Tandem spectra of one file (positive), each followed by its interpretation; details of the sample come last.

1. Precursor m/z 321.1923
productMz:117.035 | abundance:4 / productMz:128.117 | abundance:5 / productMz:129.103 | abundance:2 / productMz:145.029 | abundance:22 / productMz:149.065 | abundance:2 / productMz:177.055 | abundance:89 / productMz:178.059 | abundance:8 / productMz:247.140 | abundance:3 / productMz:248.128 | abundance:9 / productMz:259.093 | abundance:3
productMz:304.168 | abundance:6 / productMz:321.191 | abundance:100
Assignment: Fragments: 304.168 C16H22N3O3+, 248.128 C14H18NO3+, 177.055 C10H9O3+, 145.029 C9H5O2+. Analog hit: Feruloyl agmatine | COc1cc(C=CC(=O)NCCCCN=C(N)N)ccc1O | [M+H]+ | delta +14.0157 | +CH2. Ion C16H25N4O3+, neutral C16H24N4O3. Probably one more CH2 (methylated form or homolog); the site is not known. The scaffold is a hypothesis. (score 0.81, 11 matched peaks). Elutes at 2.1 min.

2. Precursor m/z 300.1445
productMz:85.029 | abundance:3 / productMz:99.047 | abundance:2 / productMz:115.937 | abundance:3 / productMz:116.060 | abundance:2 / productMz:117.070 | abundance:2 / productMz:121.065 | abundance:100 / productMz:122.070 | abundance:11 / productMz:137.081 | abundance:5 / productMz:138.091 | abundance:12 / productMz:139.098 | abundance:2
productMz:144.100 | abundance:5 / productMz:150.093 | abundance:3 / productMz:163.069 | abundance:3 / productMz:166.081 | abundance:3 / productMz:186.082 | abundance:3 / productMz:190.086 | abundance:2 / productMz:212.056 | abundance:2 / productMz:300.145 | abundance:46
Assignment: Fragment formulas: 138.091 C8H12NO+, 137.081 C5H13O4+, 121.065 C8H9O+. Likely formula C14H21NO6 ([M+H]+, ion C14H22NO6+). Elutes at 0.3 min.
Possible structures for C14H21NO6 [M+H]+ (probability): 0.15 NCCc1ccc(OC2OC(CO)C(O)C(O)C2O)cc1 (in silico); 0.85 something else

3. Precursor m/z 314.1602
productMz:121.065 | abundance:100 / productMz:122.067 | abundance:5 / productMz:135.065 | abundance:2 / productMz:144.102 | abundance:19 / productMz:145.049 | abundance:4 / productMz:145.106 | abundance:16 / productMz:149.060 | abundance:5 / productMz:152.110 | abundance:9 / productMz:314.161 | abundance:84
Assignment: Assigned ions: 144.102 C7H14NO2+, 121.065 C8H9O+. Likely formula C15H23NO6 ([M+H]+, ion C15H24NO6+). Elutes at 0.3 min.
Possible structures for C15H23NO6 [M+H]+ (probability): 0.19 CNCCc1ccc(OC2OC(CO)C(O)C(O)C2O)cc1 (in silico); 0.81 something else

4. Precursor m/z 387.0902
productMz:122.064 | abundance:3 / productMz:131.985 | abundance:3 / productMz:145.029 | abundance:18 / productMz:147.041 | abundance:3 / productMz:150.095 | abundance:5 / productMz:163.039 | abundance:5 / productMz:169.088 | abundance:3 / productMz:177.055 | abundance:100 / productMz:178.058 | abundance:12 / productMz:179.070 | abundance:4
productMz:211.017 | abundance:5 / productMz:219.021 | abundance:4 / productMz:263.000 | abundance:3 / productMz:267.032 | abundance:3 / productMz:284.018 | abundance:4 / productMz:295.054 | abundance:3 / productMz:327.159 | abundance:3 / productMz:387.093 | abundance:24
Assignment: Main product ions: 177.055 C10H9O3+, 145.029 C9H5O2+. Likely formula C16H18O11 ([M+H]+, ion C16H19O11+). Elutes at 1.5 min.
Possible structures for C16H18O11 [M+H]+ (probability): 0.29 O-Feruloylgalactaric acid, COc1cc(C=CC(=O)OC(C(=O)O)C(O)C(O)C(O)C(=O)O)ccc1O; 0.71 something else

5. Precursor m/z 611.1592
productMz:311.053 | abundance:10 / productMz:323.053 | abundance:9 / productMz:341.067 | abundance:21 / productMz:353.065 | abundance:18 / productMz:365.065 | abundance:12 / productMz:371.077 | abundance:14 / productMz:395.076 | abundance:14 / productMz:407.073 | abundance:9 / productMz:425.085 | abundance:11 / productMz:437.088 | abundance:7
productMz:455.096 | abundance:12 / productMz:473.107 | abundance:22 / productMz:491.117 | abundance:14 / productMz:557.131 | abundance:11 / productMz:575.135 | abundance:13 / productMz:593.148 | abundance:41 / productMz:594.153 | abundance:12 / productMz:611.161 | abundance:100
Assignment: Fragments: 593.148 C27H29O15+, 473.107 C23H21O11+. The ion is C27H31O16+. Elutes at 1.9 min.

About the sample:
Sample origin: Citrus sinensis
MS platform: maXis 4G
Study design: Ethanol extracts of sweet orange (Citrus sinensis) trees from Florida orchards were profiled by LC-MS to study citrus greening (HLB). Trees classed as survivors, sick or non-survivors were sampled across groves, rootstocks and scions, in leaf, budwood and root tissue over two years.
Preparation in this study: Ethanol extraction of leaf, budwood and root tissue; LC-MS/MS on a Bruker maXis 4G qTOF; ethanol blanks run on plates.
Run details: setting: orchard grove; disease rating: 4; material: Budwood; genotype: rootstock Swingle; strain: Valencia scion; extract: ethanol; health: Sick
Project: UCR citrus survivor study orchard samples 2016 2017
Tags: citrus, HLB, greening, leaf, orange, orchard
